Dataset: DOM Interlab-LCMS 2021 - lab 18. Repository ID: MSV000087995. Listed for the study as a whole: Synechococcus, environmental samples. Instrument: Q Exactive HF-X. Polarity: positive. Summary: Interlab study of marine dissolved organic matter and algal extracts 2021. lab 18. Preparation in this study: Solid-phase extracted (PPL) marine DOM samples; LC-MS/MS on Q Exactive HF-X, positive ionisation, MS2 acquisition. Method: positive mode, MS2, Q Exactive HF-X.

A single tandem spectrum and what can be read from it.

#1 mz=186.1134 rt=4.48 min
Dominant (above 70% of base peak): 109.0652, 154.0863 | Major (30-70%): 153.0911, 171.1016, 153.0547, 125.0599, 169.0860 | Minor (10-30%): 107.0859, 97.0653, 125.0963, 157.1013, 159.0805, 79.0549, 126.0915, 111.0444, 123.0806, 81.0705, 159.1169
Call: The ion is C9H16NO3+. Confidence 0.99.
Annotated peaks: 79.0549: C6H7+; 81.0705: C6H9+; 97.0653: C6H9O+ (loss of C3H7NO2); 107.0859: C8H11+ (loss of CH5NO3); 109.0652: C7H9O+ (loss of C2H7NO2); 111.0444: C6H7O2+ (loss of C3H9NO); 123.0806: C8H11O+ (loss of CH5NO2); 125.0599: C7H9O2+ (loss of C2H7NO); 125.0963: C8H13O+ (loss of CH3NO2); 154.0863: C8H12NO2+ (loss of CH4O); 169.0860: C9H13O3+ (loss of NH3)
